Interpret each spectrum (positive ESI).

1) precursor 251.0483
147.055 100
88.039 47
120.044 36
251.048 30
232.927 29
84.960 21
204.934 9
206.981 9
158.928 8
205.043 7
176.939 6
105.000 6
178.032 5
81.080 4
C11H11N2O3S+; most likely C11H10N2O3S as [M+H]+. No structure assigned. Retention time: 96 s.
Peak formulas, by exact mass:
  88.039 = C3H6NO2+ (C8H5NOS lost)
  105.000 = C3H5O2S+ (C8H6N2O lost)
  120.044 = C7H6NO+ (C4H5NO2S lost)
  147.055 = C8H7N2O+ (C3H4O2S lost)
  178.032 = C9H8NOS+ (C2H3NO2 lost)
  205.043 = C10H9N2OS+ (CH2O2 lost)
  251.048 = C11H11N2O3S+ (precursor)
Possible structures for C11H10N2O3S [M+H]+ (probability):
  O=C(O)C1CSC2(N1)C(=O)Nc1ccccc12: 11%
  O=C(O)C1CSC2Nc3ccccc3C(=O)N21 (in silico): 7%
  O=C(O)C1CSC(c2nc3ccccc3o2)N1 (in silico): 6%
  other: 76%

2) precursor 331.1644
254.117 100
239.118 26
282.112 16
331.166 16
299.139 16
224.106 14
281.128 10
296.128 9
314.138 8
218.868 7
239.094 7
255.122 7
C18H23N2O4+; most likely C18H22N2O4 as [M+H]+. No structure assigned. Retention time: 144 s.
Peak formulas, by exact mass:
  224.106 = C15H14NO+ (C3H9NO3 lost)
  239.118 = C15H15N2O+ (C3H8O3 lost)
  254.117 = C16H16NO2+ (C2H7NO2 lost)
  281.128 = C17H17N2O2+ (CH6O2 lost)
  282.112 = C17H16NO3+ (CH7NO lost)
  296.128 = C18H18NO3+ (H2O + NH3 lost)
  299.139 = C17H19N2O3+ (CH4O lost)
  314.138 = C18H20NO4+ (NH3 lost)
  331.166 = C18H23N2O4+ (precursor)

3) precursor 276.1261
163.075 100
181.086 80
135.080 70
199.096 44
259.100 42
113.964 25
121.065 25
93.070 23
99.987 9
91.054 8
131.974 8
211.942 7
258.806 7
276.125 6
The ion is C12H22NO4S+. Retention time: 150 s.
Peak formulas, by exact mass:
  91.054 = C7H7+ (C5H15NO4S lost)
  93.070 = C7H9+ (C5H13NO4S lost)
  121.065 = C8H9O+ (C4H13NO3S lost)
  135.080 = C9H11O+ (C3H11NO3S lost)
  163.075 = C10H11O2+ (C2H11NO2S lost)
  181.086 = C10H13O3+ (C2H9NOS lost)
  199.096 = C10H15O4+ (C2H7NS lost)
  259.100 = C12H19O4S+ (NH3 lost)
  276.125 = C12H22NO4S+ (precursor)

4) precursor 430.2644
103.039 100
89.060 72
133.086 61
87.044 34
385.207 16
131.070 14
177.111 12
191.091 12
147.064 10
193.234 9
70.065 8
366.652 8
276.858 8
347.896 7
C18H40NO10+; most likely C18H36O10 as [M+NH4]+. No structure assigned. Retention time: 151 s.
Peak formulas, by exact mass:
  87.044 = C4H7O2+
  89.060 = C4H9O2+
  103.039 = C4H7O3+
  131.070 = C6H11O3+
  133.086 = C6H13O3+
  147.064 = C6H11O4+
  177.111 = C8H17O4+
  191.091 = C8H15O5+
  385.207 = C16H33O10+ (C2H7N lost)
Possible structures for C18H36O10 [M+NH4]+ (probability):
  CCOC(=O)COCCOCCOCCOCCOCCOCCOCCO: 35%
  COC(=O)CCOCCOCCOCCOCCOCCOCCOCCO: 13%
  other: 52%

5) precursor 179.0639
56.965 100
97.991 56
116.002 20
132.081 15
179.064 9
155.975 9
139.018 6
Unassigned. Retention time: 163 s.

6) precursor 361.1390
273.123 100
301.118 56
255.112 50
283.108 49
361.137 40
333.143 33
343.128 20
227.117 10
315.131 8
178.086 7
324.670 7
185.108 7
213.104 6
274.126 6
C18H21N2O6+; most likely C18H20N2O6 as [M+H]+. No structure assigned. Retention time: 171 s.
Peak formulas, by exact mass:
  178.086 = C10H12NO2+ (C8H9NO4 lost)
  185.108 = C12H13N2+ (C6H8O6 lost)
  227.117 = C14H15N2O+ (C4H6O5 lost)
  255.112 = C15H15N2O2+ (C3H6O4 lost)
  273.123 = C15H17N2O3+ (C3H4O3 lost)
  283.108 = C16H15N2O3+ (C2H6O3 lost)
  301.118 = C16H17N2O4+ (C2H4O2 lost)
  343.128 = C18H19N2O5+ (H2O lost)
  361.137 = C18H21N2O6+ (precursor)
Possible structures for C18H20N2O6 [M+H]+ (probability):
  CC1=C(CCC(=O)O)C(=Cc2[nH]c(C=O)c(C)c2CCC(=O)O)NC1=O (in silico): 9%
  Cc1c(-c2[nH]c(C=O)c(CCC(=O)O)c2C)[nH]c(C=O)c1CCC(=O)O (in silico): 3%
  Cc1c(C=O)[nH]c(-c2[nH]c(C=O)c(C)c2CCC(=O)O)c1CCC(=O)O (in silico): 3%
  other: 85%

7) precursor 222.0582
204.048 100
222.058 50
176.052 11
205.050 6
The ion is C11H12NO2S+. Retention time: 206 s.
Peak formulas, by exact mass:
  176.052 = C10H10NS+ (CH2O2 lost)
  204.048 = C11H10NOS+ (H2O lost)
  222.058 = C11H12NO2S+ (precursor)
Possible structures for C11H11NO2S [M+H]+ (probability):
  4-(1,3-benzothiazol-2-yl)butanoic acid, O=C(O)CCCc1nc2ccccc2s1: 25%
  other: 75%

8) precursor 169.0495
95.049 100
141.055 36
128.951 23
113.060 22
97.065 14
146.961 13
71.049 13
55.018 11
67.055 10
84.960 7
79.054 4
The ion is C8H9O4+. Retention time: 223 s.
Peak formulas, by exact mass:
  55.018 = C3H3O+ (C5H6O3 lost)
  67.055 = C5H7+ (C3H2O4 lost)
  71.049 = C4H7O+ (C4H2O3 lost)
  79.054 = C6H7+ (C2H2O4 lost)
  95.049 = C6H7O+ (C2H2O3 lost)
  97.065 = C6H9O+ (C2O3 lost)
  113.060 = C6H9O2+ (C2O2 lost)
  141.055 = C7H9O3+ (CO lost)
Possible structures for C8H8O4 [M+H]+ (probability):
  Norcantharidin, O=C1OC(=O)C2C3CCC(O3)C12: 35%
  8,10-dioxatricyclo[4.3.1.01,6]decane-7,9-dione, O=C1OC(=O)C23CCCCC12O3: 4%
  other: 61%

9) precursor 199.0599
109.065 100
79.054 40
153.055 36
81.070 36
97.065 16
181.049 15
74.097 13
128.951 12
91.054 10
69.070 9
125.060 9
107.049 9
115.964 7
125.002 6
Ion formula probably C9H11O5+. Retention time: 248 s.
Peak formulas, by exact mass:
  69.070 = C5H9+ (C4H2O5 lost)
  79.054 = C6H7+ (C3H4O5 lost)
  81.070 = C6H9+ (C3H2O5 lost)
  91.054 = C7H7+ (C2H4O5 lost)
  97.065 = C6H9O+ (C3H2O4 lost)
  107.049 = C7H7O+ (C2H4O4 lost)
  109.065 = C7H9O+ (C2H2O4 lost)
  125.060 = C7H9O2+ (C2H2O3 lost)
  153.055 = C8H9O3+ (CH2O2 lost)
  181.049 = C9H9O4+ (H2O lost)
Possible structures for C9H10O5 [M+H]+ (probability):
  O=C(O)C1C2CCC3(COC(=O)C13)O2: 8%
  O=C(O)C1C2CC3C(OC(=O)C31)C2O: 7%
  O=C(O)C1C2CC3OC(=O)C1C3C2O: 3%
  Vanillylmandelic acid, COc1cc(C(O)C(=O)O)ccc1O: 3%
  other: 79%

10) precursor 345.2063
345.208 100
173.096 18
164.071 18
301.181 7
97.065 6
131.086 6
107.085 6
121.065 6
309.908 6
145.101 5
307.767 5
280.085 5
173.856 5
The ion is C21H29O4+. Retention time: 251 s.
Peak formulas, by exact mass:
  97.065 = C6H9O+
  107.085 = C8H11+
  121.065 = C8H9O+
  131.086 = C10H11+
  145.101 = C11H13+
  173.096 = C12H13O+ (C9H16O3 lost)
  301.181 = C19H25O3+ (C2H4O lost)
  345.208 = C21H29O4+ (precursor)
Possible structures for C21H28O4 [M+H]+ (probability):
  Deprodone, CC(=O)C1(O)CCC2C3CCC4=CC(=O)C=CC4(C)C3C(O)CC21C: 22%
  CC(=O)OC1C(=O)C=CC2(C)C1CCC1C3CCC(=O)C3(C)CCC12: 16%
  CC=C1C(=O)C(O)C2C3CCC4=CC(=O)CCC4(C)C3C(O)CC12C: 8%
  other: 54%

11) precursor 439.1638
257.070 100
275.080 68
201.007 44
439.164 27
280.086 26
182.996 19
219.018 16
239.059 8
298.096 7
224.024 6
Unassigned. Retention time: 266 s.

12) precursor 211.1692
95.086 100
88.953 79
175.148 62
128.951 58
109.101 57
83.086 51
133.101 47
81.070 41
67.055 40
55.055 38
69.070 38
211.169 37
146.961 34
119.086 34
The ion is C13H23O2+. Retention time: 281 s.
Peak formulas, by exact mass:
  55.055 = C4H7+ (C9H16O2 lost)
  67.055 = C5H7+ (C8H16O2 lost)
  69.070 = C5H9+ (C8H14O2 lost)
  81.070 = C6H9+ (C7H14O2 lost)
  83.086 = C6H11+ (C7H12O2 lost)
  95.086 = C7H11+ (C6H12O2 lost)
  109.101 = C8H13+ (C5H10O2 lost)
  133.101 = C10H13+ (C3H10O2 lost)
  175.148 = C13H19+ (2 H2O lost)
  211.169 = C13H23O2+ (precursor)

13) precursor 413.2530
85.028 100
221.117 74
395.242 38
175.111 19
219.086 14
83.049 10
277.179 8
Ion formula probably C22H37O7+. Retention time: 300 s.
Peak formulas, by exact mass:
  83.049 = C5H7O+
  85.028 = C4H5O2+
  175.111 = C12H15O+
  219.086 = C9H15O6+ (C13H22O lost)
  221.117 = C13H17O3+ (C9H20O4 lost)
  277.179 = C17H25O3+ (C5H12O4 lost)
  395.242 = C22H35O6+ (H2O lost)

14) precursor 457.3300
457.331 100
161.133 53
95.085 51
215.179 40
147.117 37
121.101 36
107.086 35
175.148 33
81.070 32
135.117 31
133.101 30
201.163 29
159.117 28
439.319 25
The ion is C29H45O4+. Retention time: 311 s.
Peak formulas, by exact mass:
  81.070 = C6H9+
  95.085 = C7H11+
  107.086 = C8H11+
  121.101 = C9H13+
  133.101 = C10H13+
  135.117 = C10H15+
  147.117 = C11H15+
  159.117 = C12H15+
  161.133 = C12H17+
  175.148 = C13H19+
  201.163 = C15H21+
  215.179 = C16H23+
  439.319 = C29H43O3+ (H2O lost)
  457.331 = C29H45O4+ (precursor)

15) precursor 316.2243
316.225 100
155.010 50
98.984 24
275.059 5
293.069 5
Unknown. Retention time: 353 s.

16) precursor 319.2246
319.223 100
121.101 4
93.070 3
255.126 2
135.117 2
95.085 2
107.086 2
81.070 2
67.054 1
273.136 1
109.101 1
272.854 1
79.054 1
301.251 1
The ion is C18H32NaO3+. Another ion of the same compound would help confirm this. Retention time: 380 s.
Peak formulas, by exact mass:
  67.054 = C5H7+
  79.054 = C6H7+
  81.070 = C6H9+
  93.070 = C7H9+
  95.085 = C7H11+
  107.086 = C8H11+
  109.101 = C8H13+
  121.101 = C9H13+ (C9H19NaO3 lost)
  135.117 = C10H15+ (C8H17NaO3 lost)
  319.223 = C18H32NaO3+ (precursor)

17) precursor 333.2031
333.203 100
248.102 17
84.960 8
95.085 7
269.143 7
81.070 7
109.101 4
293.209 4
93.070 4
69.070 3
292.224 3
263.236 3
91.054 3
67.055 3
The ion is C18H30NaO4+. Another ion of the same compound would help confirm this. Retention time: 382 s.
Peak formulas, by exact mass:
  67.055 = C5H7+
  69.070 = C5H9+
  81.070 = C6H9+
  91.054 = C7H7+
  93.070 = C7H9+
  95.085 = C7H11+
  109.101 = C8H13+
  248.102 = C12H17NaO4+•
  333.203 = C18H30NaO4+ (precursor)

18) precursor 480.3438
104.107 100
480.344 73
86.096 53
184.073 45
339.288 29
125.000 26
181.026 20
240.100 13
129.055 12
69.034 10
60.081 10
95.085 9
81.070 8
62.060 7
C24H51NO6P+; most likely C24H50NO6P as [M+H]+. No structure assigned. Likely class: Glycerophospholipids. Retention time: 386 s.
Peak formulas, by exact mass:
  60.081 = C3H10N+
  62.060 = C2H8NO+
  69.034 = C4H5O+
  81.070 = C6H9+
  86.096 = C5H12N+
  95.085 = C7H11+
  104.107 = C5H14NO+
  125.000 = C2H6O4P+
  129.055 = C6H9O3+
  181.026 = C5H10O5P+
  184.073 = C5H15NO4P+
  240.100 = C8H19NO5P+
  339.288 = C21H39O3+ (C3H12NO3P lost)
  480.344 = C24H51NO6P+ (precursor)

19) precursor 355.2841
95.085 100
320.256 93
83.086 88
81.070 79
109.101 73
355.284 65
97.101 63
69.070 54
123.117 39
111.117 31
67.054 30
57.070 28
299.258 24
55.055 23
The ion is C21H39O4+. Retention time: 390 s.
Peak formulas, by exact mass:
  55.055 = C4H7+
  57.070 = C4H9+
  67.054 = C5H7+
  69.070 = C5H9+
  81.070 = C6H9+
  83.086 = C6H11+
  95.085 = C7H11+
  97.101 = C7H13+
  109.101 = C8H13+
  111.117 = C8H15+
  123.117 = C9H15+
  299.258 = C18H35O3+ (C3H4O lost)
  355.284 = C21H39O4+ (precursor)

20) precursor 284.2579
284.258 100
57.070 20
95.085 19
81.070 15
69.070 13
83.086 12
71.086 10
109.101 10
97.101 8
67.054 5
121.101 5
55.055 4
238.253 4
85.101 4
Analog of FA 16:1; mass difference +29.0265, +CH3N. 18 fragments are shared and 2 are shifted. Ion C17H34NO2+, neutral C17H33NO2. The link is tentative. Retention time: 391 s.
Peak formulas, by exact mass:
  55.055 = C4H7+
  57.070 = C4H9+
  67.054 = C5H7+
  69.070 = C5H9+
  71.086 = C5H11+
  81.070 = C6H9+
  83.086 = C6H11+
  85.101 = C6H13+ (C11H21NO2 lost)
  95.085 = C7H11+ (C10H23NO2 lost)
  97.101 = C7H13+ (C10H21NO2 lost)
  109.101 = C8H13+ (C9H21NO2 lost)
  121.101 = C9H13+ (C8H21NO2 lost)
  284.258 = C17H34NO2+ (precursor)

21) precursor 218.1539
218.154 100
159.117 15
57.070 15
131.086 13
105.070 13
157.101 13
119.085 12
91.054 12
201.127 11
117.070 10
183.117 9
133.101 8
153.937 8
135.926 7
The ion is C14H20NO+. Retention time: 396 s.
Peak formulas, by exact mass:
  57.070 = C4H9+ (C10H11NO lost)
  91.054 = C7H7+ (C7H13NO lost)
  105.070 = C8H9+ (C6H11NO lost)
  117.070 = C9H9+ (C5H11NO lost)
  119.085 = C9H11+ (C5H9NO lost)
  131.086 = C10H11+ (C4H9NO lost)
  133.101 = C10H13+ (C4H7NO lost)
  157.101 = C12H13+ (C2H7NO lost)
  159.117 = C12H15+ (C2H5NO lost)
  183.117 = C14H15+ (H2O + NH3 lost)
  201.127 = C14H17O+ (NH3 lost)
  218.154 = C14H20NO+ (precursor)

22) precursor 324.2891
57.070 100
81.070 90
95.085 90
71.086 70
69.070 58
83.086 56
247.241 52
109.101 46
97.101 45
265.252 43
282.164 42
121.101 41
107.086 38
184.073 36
C20H38NO2+ fits the precursor and fragments; [M+H]+ of C20H37NO2. Structure not assigned. Retention time: 413 s.
Peak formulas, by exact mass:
  57.070 = C4H9+
  69.070 = C5H9+
  71.086 = C5H11+
  81.070 = C6H9+
  83.086 = C6H11+
  95.085 = C7H11+
  97.101 = C7H13+
  107.086 = C8H11+
  109.101 = C8H13+
  121.101 = C9H13+
  247.241 = C18H31+ (C2H7NO2 lost)
  265.252 = C18H33O+ (C2H5NO lost)

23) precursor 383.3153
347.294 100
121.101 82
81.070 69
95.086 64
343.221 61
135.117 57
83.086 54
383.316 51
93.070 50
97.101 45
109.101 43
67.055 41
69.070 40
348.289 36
The ion is C23H43O4+. Retention time: 419 s.
Peak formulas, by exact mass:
  67.055 = C5H7+
  69.070 = C5H9+
  81.070 = C6H9+
  83.086 = C6H11+
  93.070 = C7H9+
  95.086 = C7H11+
  97.101 = C7H13+
  109.101 = C8H13+
  121.101 = C9H13+
  135.117 = C10H15+
  347.294 = C23H39O2+ (2 H2O lost)
  383.316 = C23H43O4+ (precursor)
Possible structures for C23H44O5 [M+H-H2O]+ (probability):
  12-hydroxytricosanedioic acid, O=C(O)CCCCCCCCCCC(O)CCCCCCCCCCC(=O)O: 4%
  other: 96%

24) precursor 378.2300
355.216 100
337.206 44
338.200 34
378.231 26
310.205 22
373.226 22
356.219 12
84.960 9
Unknown. Retention time: 425 s.

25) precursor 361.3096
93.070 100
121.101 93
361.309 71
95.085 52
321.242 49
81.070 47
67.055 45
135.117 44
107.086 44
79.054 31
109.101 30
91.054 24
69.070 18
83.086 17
The ion is C24H41O2+. Likely class: Fatty Acyls. Retention time: 429 s.
Peak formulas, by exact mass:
  67.055 = C5H7+
  69.070 = C5H9+
  79.054 = C6H7+
  81.070 = C6H9+
  83.086 = C6H11+
  91.054 = C7H7+
  93.070 = C7H9+
  95.085 = C7H11+
  107.086 = C8H11+
  109.101 = C8H13+
  121.101 = C9H13+
  135.117 = C10H15+
  361.309 = C24H41O2+ (precursor)

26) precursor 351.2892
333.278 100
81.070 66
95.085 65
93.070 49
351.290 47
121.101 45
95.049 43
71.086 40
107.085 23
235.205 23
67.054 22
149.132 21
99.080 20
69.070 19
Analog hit: FA 18:3;O | [M+H]+ | delta +56.0626 | +C4H8. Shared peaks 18, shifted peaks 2. Likely C22H38O3, observed as [M+H]+. The formula is firmer than the structure. Retention time: 433 s.
Peak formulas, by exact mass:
  67.054 = C5H7+
  69.070 = C5H9+
  71.086 = C5H11+
  81.070 = C6H9+
  93.070 = C7H9+
  95.049 = C6H7O+
  95.085 = C7H11+
  99.080 = C6H11O+
  107.085 = C8H11+
  121.101 = C9H13+
  149.132 = C11H17+
  235.205 = C16H27O+ (C6H12O2 lost)
  333.278 = C22H37O2+ (H2O lost)
  351.290 = C22H39O3+ (precursor)

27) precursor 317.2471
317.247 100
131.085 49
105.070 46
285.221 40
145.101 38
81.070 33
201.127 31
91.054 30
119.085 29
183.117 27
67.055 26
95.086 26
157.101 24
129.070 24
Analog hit: FA 20:4;O | [M+H-H2O]+ | delta +14.0157 | +CH2. (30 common, 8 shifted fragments) Ion formula C21H33O2+. Likely change: one more CH2 (methylated form or homolog). The formula is firmer than the structure. Retention time: 447 s.
Peak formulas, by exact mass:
  67.055 = C5H7+
  81.070 = C6H9+
  91.054 = C7H7+
  95.086 = C7H11+
  105.070 = C8H9+
  119.085 = C9H11+ (C12H22O2 lost)
  129.070 = C10H9+ (C11H24O2 lost)
  131.085 = C10H11+ (C11H22O2 lost)
  145.101 = C11H13+ (C10H20O2 lost)
  157.101 = C12H13+ (C9H20O2 lost)
  201.127 = C14H17O+ (C7H16O lost)
  285.221 = C20H29O+ (CH4O lost)
  317.247 = C21H33O2+ (precursor)

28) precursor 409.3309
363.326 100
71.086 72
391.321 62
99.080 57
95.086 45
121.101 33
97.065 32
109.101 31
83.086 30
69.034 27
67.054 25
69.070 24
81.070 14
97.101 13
The ion is C25H45O4+. Retention time: 449 s.
Peak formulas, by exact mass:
  67.054 = C5H7+
  69.034 = C4H5O+
  69.070 = C5H9+
  71.086 = C5H11+
  81.070 = C6H9+
  83.086 = C6H11+
  95.086 = C7H11+
  97.065 = C6H9O+
  97.101 = C7H13+
  99.080 = C6H11O+
  109.101 = C8H13+
  121.101 = C9H13+
  363.326 = C24H43O2+ (CH2O2 lost)
  391.321 = C25H43O3+ (H2O lost)

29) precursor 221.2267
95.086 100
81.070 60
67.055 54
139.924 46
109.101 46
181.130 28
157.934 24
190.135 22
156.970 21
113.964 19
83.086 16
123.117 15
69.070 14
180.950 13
The ion is C16H29+. Retention time: 466 s.
Peak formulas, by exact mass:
  67.055 = C5H7+ (C11H22 lost)
  69.070 = C5H9+ (C11H20 lost)
  81.070 = C6H9+ (C10H20 lost)
  83.086 = C6H11+ (C10H18 lost)
  95.086 = C7H11+ (C9H18 lost)
  109.101 = C8H13+ (C8H16 lost)
  123.117 = C9H15+ (C7H14 lost)

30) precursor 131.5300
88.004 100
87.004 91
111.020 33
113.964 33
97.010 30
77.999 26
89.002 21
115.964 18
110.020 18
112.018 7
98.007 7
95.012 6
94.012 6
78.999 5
No annotation. Retention time: 470 s.

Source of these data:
Organism or sample type: Mus musculus
Acquired on: Q Exactive
Strain: C57BL/6N
Treatment: control (no sleep deprivation)
Extract: methanol-water (4:1)
Health: healthy
Material: serum
Method: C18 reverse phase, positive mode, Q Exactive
Dataset: ONR Primary - plasma
